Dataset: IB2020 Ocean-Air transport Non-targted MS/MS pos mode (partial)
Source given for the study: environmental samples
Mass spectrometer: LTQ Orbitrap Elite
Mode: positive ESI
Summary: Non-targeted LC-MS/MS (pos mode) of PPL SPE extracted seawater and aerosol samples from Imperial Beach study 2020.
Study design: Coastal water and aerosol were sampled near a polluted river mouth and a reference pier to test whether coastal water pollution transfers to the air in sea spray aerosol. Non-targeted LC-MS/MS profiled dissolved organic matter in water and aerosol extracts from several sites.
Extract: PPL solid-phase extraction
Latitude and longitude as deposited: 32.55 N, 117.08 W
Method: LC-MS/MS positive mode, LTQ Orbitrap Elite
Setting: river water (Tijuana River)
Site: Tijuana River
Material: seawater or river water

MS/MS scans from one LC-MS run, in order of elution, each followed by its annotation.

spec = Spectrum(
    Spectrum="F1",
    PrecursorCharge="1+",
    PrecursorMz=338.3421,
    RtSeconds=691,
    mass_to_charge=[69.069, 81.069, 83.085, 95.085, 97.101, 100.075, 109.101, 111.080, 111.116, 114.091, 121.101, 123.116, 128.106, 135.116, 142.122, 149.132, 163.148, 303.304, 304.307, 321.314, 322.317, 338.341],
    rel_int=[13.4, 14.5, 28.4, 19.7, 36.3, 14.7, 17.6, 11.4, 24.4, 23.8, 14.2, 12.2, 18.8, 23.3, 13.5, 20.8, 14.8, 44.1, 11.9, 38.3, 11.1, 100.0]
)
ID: Lipid FA 22:1 amide (C22H43NO, [M+H]+), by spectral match. Double-bond position and branching are not determined. (fatty acid amide).
Annotated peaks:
  81.069 = C6H9+
  83.085 = C6H11+
  95.085 = C7H11+
  97.101 = C7H13+
  100.075 = C5H10NO+
  109.101 = C8H13+
  111.080 = C7H11O+
  111.116 = C8H15+
  114.091 = C6H12NO+
  121.101 = C9H13+
  123.116 = C9H15+
  128.106 = C7H14NO+
  135.116 = C10H15+
  142.122 = C8H16NO+ loss of C14H28
  149.132 = C11H17+ loss of C11H27NO
  163.148 = C12H19+ loss of C10H25NO
  303.304 = C22H39+ loss of H2O + NH3
  321.314 = C22H41O+ loss of NH3
  338.341 = C22H44NO+ precursor

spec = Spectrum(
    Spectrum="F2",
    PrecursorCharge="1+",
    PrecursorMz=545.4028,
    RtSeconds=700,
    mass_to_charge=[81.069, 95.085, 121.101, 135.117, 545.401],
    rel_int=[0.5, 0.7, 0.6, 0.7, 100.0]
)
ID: Likely formula C28H58O8 ([M+Na]+, ion C28H58NaO8+). This ion alone may not settle the call. Estimated probability 0.91.
Annotated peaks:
  81.069 = C6H9+
  95.085 = C7H11+
  121.101 = C9H13+
  135.117 = C10H15+
  545.401 = C28H58NaO8+ precursor

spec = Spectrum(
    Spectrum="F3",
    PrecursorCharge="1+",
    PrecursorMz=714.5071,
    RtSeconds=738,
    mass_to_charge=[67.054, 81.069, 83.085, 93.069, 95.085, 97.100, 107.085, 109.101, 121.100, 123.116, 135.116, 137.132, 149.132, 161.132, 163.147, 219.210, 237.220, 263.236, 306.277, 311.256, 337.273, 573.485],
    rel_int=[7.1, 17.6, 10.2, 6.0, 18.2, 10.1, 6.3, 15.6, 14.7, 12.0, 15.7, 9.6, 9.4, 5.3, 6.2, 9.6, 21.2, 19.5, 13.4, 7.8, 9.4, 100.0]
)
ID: Lipid: PE 34:3 (C39H72NO8P, [M+H]+).
Annotated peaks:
  67.054 = C5H7+
  81.069 = C6H9+
  83.085 = C6H11+
  93.069 = C7H9+
  95.085 = C7H11+
  97.100 = C7H13+
  107.085 = C8H11+
  109.101 = C8H13+
  121.100 = C9H13+
  123.116 = C9H15+
  135.116 = C10H15+
  137.132 = C10H17+
  149.132 = C11H17+
  161.132 = C12H17+
  163.147 = C12H19+
  219.210 = C16H27+
  237.220 = C16H29O+
  263.236 = C18H31O+
  306.277 = C20H36NO+
  311.256 = C19H35O3+
  337.273 = C21H37O3+
  573.485 = C37H65O4+ loss of C2H8NO4P

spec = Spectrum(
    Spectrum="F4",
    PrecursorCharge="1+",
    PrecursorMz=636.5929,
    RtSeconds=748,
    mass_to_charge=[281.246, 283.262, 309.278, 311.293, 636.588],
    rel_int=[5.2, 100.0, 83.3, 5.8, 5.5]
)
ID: Best ion formula, uncertain: C40H78NO4+. Estimated probability 0.87.
Annotated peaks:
  281.246 = C18H33O2+
  283.262 = C18H35O2+
  309.278 = C20H37O2+
  311.293 = C20H39O2+
  636.588 = C40H78NO4+ precursor

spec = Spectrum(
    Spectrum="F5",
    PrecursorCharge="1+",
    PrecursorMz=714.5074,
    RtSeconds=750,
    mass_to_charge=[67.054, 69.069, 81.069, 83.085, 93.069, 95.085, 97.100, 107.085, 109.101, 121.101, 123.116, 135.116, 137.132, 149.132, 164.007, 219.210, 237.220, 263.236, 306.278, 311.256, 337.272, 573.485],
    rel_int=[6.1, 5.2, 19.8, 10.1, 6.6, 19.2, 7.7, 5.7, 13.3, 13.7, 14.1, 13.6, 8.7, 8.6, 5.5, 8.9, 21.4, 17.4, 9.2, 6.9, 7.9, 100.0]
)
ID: [M+H]+ of PE 34:3, C39H72NO8P (rule-based lipid annotation).
Annotated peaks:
  67.054 = C5H7+
  69.069 = C5H9+
  81.069 = C6H9+
  83.085 = C6H11+
  93.069 = C7H9+
  95.085 = C7H11+
  97.100 = C7H13+
  107.085 = C8H11+
  109.101 = C8H13+
  121.101 = C9H13+
  123.116 = C9H15+
  135.116 = C10H15+
  137.132 = C10H17+
  149.132 = C11H17+
  219.210 = C16H27+
  237.220 = C16H29O+
  263.236 = C18H31O+
  306.278 = C20H36NO+
  311.256 = C19H35O3+
  337.272 = C21H37O3+
  573.485 = C37H65O4+ loss of C2H8NO4P

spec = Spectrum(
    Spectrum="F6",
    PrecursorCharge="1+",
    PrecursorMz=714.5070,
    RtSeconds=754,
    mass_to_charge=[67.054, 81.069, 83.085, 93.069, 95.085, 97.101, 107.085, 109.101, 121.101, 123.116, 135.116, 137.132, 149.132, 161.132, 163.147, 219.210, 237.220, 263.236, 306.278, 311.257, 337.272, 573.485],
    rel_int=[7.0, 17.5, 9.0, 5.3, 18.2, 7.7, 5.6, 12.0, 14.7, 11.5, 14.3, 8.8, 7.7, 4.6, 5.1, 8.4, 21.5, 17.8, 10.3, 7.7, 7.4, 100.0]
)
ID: [M+H]+ of PE 34:3, C39H72NO8P (rule-based lipid annotation).
Annotated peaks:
  67.054 = C5H7+
  81.069 = C6H9+
  83.085 = C6H11+
  93.069 = C7H9+
  95.085 = C7H11+
  97.101 = C7H13+
  107.085 = C8H11+
  109.101 = C8H13+
  121.101 = C9H13+
  123.116 = C9H15+
  135.116 = C10H15+
  137.132 = C10H17+
  149.132 = C11H17+
  161.132 = C12H17+
  163.147 = C12H19+
  219.210 = C16H27+
  237.220 = C16H29O+
  263.236 = C18H31O+
  306.278 = C20H36NO+
  311.257 = C19H35O3+
  337.272 = C21H37O3+
  573.485 = C37H65O4+ loss of C2H8NO4P

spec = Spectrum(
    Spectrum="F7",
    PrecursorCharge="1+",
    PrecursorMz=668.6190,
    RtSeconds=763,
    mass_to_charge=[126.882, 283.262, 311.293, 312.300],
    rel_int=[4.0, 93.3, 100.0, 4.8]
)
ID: Best ion formula, uncertain: C41H82NO5+.
Annotated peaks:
  283.262 = C18H35O2+
  311.293 = C20H39O2+

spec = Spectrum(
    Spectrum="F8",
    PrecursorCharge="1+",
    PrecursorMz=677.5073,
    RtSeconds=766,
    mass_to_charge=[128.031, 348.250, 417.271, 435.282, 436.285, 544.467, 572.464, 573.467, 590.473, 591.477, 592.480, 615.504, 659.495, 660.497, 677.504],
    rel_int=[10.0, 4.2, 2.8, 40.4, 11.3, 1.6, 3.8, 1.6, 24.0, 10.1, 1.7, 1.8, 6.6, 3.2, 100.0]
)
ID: Likely formula C37H70N2O7 ([M+Na]+, ion C37H70N2NaO7+). Estimated probability 0.99.
Annotated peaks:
  128.031 = C3H7NNaO3+
  348.250 = C19H35NNaO3+
  417.271 = C22H38N2NaO4+
  435.282 = C22H40N2NaO5+
  544.467 = C33H63NNaO3+ loss of C4H7NO4
  590.473 = C34H65NNaO5+ loss of C3H5NO2
  615.504 = C36H68N2NaO4+ loss of CH2O3
  659.495 = C37H68N2NaO6+ loss of H2O
  677.504 = C37H70N2NaO7+ precursor
Ranked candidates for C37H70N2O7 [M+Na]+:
  CC(C)CCCCCCCCCCCC(=O)OC(CCCCCCCCCCCC(C)C)CC(=O)NCC(=O)NC(CO)C(=O)O: 0.48
  NAGlySer 15:0/17:0, CCCCCCCCCCCCCCC(=O)OC(CCCCCCCC)CCCCCCCC(=O)NCC(=O)NC(CO)C(=O)O: 0.07
  CCCC(C)CCCCCCCCCC(CC(=O)NCC(=O)NC(CO)C(=O)O)OC(=O)CCCCCCCCCCCC(C)C: 0.05
  not listed: 0.40

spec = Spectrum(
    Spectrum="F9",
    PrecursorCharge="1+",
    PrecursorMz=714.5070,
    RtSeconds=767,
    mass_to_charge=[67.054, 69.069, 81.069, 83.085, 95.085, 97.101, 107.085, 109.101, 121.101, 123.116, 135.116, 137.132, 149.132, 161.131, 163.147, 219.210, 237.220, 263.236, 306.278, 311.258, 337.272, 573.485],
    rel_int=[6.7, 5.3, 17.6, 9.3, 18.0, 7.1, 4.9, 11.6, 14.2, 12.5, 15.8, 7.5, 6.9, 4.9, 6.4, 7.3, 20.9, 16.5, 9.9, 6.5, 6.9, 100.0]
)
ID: Level 3: PE 34:3 | C39H72NO8P | [M+H]+.
Annotated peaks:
  67.054 = C5H7+
  69.069 = C5H9+
  81.069 = C6H9+
  83.085 = C6H11+
  95.085 = C7H11+
  97.101 = C7H13+
  107.085 = C8H11+
  109.101 = C8H13+
  121.101 = C9H13+
  123.116 = C9H15+
  135.116 = C10H15+
  137.132 = C10H17+
  149.132 = C11H17+
  161.131 = C12H17+
  163.147 = C12H19+
  219.210 = C16H27+
  237.220 = C16H29O+
  263.236 = C18H31O+
  306.278 = C20H36NO+
  311.258 = C19H35O3+
  337.272 = C21H37O3+
  573.485 = C37H65O4+ loss of C2H8NO4P

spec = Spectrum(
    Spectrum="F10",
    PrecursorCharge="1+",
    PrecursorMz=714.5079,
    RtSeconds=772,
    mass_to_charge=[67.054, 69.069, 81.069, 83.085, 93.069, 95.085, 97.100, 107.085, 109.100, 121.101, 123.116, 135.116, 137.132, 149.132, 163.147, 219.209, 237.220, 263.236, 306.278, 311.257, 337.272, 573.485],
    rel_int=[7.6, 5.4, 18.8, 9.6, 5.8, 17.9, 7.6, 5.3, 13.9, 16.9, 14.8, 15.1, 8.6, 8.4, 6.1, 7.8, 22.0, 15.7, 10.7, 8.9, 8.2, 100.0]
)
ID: Lipid: PE 34:3 (C39H72NO8P, [M+H]+).
Annotated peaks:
  67.054 = C5H7+
  69.069 = C5H9+
  81.069 = C6H9+
  83.085 = C6H11+
  93.069 = C7H9+
  95.085 = C7H11+
  97.100 = C7H13+
  107.085 = C8H11+
  109.100 = C8H13+
  121.101 = C9H13+
  123.116 = C9H15+
  135.116 = C10H15+
  137.132 = C10H17+
  149.132 = C11H17+
  163.147 = C12H19+
  219.209 = C16H27+
  237.220 = C16H29O+
  263.236 = C18H31O+
  306.278 = C20H36NO+
  311.257 = C19H35O3+
  337.272 = C21H37O3+
  573.485 = C37H65O4+ loss of C2H8NO4P

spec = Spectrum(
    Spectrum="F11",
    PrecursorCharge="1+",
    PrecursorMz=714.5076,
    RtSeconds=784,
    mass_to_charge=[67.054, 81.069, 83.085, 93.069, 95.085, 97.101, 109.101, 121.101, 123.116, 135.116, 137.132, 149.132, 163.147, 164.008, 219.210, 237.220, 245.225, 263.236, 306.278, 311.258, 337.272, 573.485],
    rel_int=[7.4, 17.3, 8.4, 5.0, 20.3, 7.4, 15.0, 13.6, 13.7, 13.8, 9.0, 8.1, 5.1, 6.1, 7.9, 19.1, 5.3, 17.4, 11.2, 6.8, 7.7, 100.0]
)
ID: phosphatidylethanolamine; PE 34:3; C39H72NO8P; [M+H]+.
Annotated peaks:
  67.054 = C5H7+
  81.069 = C6H9+
  83.085 = C6H11+
  93.069 = C7H9+
  95.085 = C7H11+
  97.101 = C7H13+
  109.101 = C8H13+
  121.101 = C9H13+
  123.116 = C9H15+
  135.116 = C10H15+
  137.132 = C10H17+
  149.132 = C11H17+
  163.147 = C12H19+
  219.210 = C16H27+
  237.220 = C16H29O+
  245.225 = C18H29+
  263.236 = C18H31O+
  306.278 = C20H36NO+
  337.272 = C21H37O3+
  573.485 = C37H65O4+ loss of C2H8NO4P

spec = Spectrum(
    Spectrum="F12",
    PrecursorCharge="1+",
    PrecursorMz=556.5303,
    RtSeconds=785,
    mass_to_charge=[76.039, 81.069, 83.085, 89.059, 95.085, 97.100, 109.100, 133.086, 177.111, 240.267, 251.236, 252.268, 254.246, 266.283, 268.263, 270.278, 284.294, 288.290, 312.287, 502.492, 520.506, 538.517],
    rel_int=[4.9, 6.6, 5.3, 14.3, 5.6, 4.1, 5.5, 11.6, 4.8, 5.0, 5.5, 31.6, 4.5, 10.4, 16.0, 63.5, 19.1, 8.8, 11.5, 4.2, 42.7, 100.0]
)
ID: Likely formula C34H69NO4 ([M+H]+, ion C34H70NO4+). Estimated probability 0.96.
Annotated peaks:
  76.039 = C2H6NO2+
  81.069 = C6H9+
  83.085 = C6H11+
  95.085 = C7H11+
  97.100 = C7H13+
  109.100 = C8H13+
  240.267 = C16H34N+
  251.236 = C17H31O+
  252.268 = C17H34N+
  254.246 = C16H32NO+
  266.283 = C18H36N+
  268.263 = C17H34NO+
  270.278 = C17H36NO+
  284.294 = C18H38NO+
  520.506 = C34H66NO2+ loss of 2 H2O
  538.517 = C34H68NO3+ loss of H2O

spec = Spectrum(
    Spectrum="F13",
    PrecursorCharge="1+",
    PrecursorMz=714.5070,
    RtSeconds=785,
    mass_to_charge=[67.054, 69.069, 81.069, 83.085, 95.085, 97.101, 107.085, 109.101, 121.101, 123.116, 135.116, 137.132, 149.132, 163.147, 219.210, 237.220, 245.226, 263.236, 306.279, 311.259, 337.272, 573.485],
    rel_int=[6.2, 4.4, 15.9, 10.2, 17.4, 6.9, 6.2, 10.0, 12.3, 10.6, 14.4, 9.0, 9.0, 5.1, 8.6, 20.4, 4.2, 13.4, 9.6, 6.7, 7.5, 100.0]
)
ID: [M+H]+ of PE 34:3, C39H72NO8P (rule-based lipid annotation).
Annotated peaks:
  67.054 = C5H7+
  69.069 = C5H9+
  81.069 = C6H9+
  83.085 = C6H11+
  95.085 = C7H11+
  97.101 = C7H13+
  107.085 = C8H11+
  109.101 = C8H13+
  121.101 = C9H13+
  123.116 = C9H15+
  135.116 = C10H15+
  137.132 = C10H17+
  149.132 = C11H17+
  163.147 = C12H19+
  219.210 = C16H27+
  237.220 = C16H29O+
  245.226 = C18H29+
  263.236 = C18H31O+
  306.279 = C20H36NO+
  337.272 = C21H37O3+
  573.485 = C37H65O4+ loss of C2H8NO4P

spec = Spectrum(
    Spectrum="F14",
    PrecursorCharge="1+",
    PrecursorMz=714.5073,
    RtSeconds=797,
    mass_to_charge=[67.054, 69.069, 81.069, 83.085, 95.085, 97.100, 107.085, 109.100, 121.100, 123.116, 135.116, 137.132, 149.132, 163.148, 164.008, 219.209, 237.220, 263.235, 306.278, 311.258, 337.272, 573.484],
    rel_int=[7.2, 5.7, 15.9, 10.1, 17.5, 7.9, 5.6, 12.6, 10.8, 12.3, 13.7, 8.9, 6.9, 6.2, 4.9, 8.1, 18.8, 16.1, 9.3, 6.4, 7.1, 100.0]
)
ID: Fragments are those of a phosphatidylethanolamine. Mass fits PE 34:3, C39H72NO8P, as [M+H]+.
Annotated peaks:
  67.054 = C5H7+
  69.069 = C5H9+
  81.069 = C6H9+
  83.085 = C6H11+
  95.085 = C7H11+
  97.100 = C7H13+
  107.085 = C8H11+
  109.100 = C8H13+
  121.100 = C9H13+
  123.116 = C9H15+
  135.116 = C10H15+
  137.132 = C10H17+
  149.132 = C11H17+
  163.148 = C12H19+
  219.209 = C16H27+
  237.220 = C16H29O+
  263.235 = C18H31O+
  306.278 = C20H36NO+
  311.258 = C19H35O3+
  337.272 = C21H37O3+
  573.484 = C37H65O4+ loss of C2H8NO4P

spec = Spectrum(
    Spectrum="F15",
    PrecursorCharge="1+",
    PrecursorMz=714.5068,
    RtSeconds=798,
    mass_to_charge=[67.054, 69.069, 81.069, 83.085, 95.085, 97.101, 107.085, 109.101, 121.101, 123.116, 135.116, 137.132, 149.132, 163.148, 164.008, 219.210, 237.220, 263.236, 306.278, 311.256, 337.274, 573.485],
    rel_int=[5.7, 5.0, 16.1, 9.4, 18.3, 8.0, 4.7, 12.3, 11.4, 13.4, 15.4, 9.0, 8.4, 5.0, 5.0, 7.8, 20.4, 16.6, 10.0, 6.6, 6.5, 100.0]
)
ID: phosphatidylethanolamine; PE 34:3; C39H72NO8P; [M+H]+.
Annotated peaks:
  67.054 = C5H7+
  69.069 = C5H9+
  81.069 = C6H9+
  83.085 = C6H11+
  95.085 = C7H11+
  97.101 = C7H13+
  107.085 = C8H11+
  109.101 = C8H13+
  121.101 = C9H13+
  123.116 = C9H15+
  135.116 = C10H15+
  137.132 = C10H17+
  149.132 = C11H17+
  163.148 = C12H19+
  219.210 = C16H27+
  237.220 = C16H29O+
  263.236 = C18H31O+
  306.278 = C20H36NO+
  311.256 = C19H35O3+
  573.485 = C37H65O4+ loss of C2H8NO4P

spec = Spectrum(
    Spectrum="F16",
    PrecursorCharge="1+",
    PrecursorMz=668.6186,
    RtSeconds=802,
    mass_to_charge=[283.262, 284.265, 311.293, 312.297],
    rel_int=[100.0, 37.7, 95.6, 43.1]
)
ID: Best ion formula, uncertain: C41H82NO5+.
Annotated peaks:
  283.262 = C18H35O2+
  311.293 = C20H39O2+

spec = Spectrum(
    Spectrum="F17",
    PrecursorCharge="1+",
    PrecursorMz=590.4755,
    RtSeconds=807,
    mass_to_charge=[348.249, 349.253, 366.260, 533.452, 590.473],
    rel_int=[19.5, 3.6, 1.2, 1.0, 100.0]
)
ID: Likely formula C34H65NO5 ([M+Na]+, ion C34H65NNaO5+). Class: Carboxylic acids and derivatives. Estimated probability 0.99.
Annotated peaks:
  348.249 = C19H35NNaO3+
  366.260 = C19H37NNaO4+
  533.452 = C32H62NaO4+ loss of C2H3NO
  590.473 = C34H65NNaO5+ precursor
Ranked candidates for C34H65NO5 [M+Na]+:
  CC(C)CCCCCCCCCCCC(=O)OC(CCCCCCCCCCCC(C)C)CC(=O)NCC(=O)O: 0.49
  NAGly 15:0/17:0, CCCCCCCCCCCCCCC(=O)OC(CCCCCCCC)CCCCCCCC(=O)NCC(=O)O: 0.16
  CCCCCCCCCCCCCCC(CC(=O)NCC(=O)O)OC(=O)CCCCCCCCCCCC(C)C: 0.05
  not listed: 0.30

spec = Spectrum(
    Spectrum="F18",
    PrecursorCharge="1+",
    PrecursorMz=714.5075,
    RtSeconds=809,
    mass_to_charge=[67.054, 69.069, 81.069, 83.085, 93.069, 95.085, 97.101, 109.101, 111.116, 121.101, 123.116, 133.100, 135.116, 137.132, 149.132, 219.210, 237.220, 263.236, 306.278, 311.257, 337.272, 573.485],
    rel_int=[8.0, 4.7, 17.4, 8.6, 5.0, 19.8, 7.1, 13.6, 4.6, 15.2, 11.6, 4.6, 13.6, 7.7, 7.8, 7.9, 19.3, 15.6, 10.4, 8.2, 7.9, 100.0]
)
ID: Fragments are those of a phosphatidylethanolamine. Mass fits PE 34:3, C39H72NO8P, as [M+H]+.
Annotated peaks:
  67.054 = C5H7+
  69.069 = C5H9+
  81.069 = C6H9+
  83.085 = C6H11+
  93.069 = C7H9+
  95.085 = C7H11+
  97.101 = C7H13+
  109.101 = C8H13+
  111.116 = C8H15+
  121.101 = C9H13+
  123.116 = C9H15+
  133.100 = C10H13+
  135.116 = C10H15+
  137.132 = C10H17+
  149.132 = C11H17+
  219.210 = C16H27+
  237.220 = C16H29O+
  263.236 = C18H31O+
  306.278 = C20H36NO+
  311.257 = C19H35O3+
  337.272 = C21H37O3+
  573.485 = C37H65O4+ loss of C2H8NO4P

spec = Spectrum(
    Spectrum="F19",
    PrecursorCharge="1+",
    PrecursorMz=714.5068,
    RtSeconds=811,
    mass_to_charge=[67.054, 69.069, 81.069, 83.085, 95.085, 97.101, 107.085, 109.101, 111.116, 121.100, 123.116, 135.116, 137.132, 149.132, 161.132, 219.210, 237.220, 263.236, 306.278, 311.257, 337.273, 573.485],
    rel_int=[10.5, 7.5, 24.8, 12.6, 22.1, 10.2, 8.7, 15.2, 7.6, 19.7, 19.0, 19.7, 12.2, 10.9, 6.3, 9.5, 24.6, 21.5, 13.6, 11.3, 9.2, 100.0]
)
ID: Fragments are those of a phosphatidylethanolamine. Mass fits PE 34:3, C39H72NO8P, as [M+H]+.
Annotated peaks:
  67.054 = C5H7+
  69.069 = C5H9+
  81.069 = C6H9+
  83.085 = C6H11+
  95.085 = C7H11+
  97.101 = C7H13+
  107.085 = C8H11+
  109.101 = C8H13+
  111.116 = C8H15+
  121.100 = C9H13+
  123.116 = C9H15+
  135.116 = C10H15+
  137.132 = C10H17+
  149.132 = C11H17+
  161.132 = C12H17+
  219.210 = C16H27+
  237.220 = C16H29O+
  263.236 = C18H31O+
  306.278 = C20H36NO+
  311.257 = C19H35O3+
  337.273 = C21H37O3+
  573.485 = C37H65O4+ loss of C2H8NO4P

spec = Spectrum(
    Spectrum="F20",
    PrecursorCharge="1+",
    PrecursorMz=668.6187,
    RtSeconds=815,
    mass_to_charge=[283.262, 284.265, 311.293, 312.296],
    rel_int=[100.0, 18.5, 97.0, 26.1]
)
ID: Best ion formula, uncertain: C41H82NO5+.
Annotated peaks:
  283.262 = C18H35O2+
  311.293 = C20H39O2+
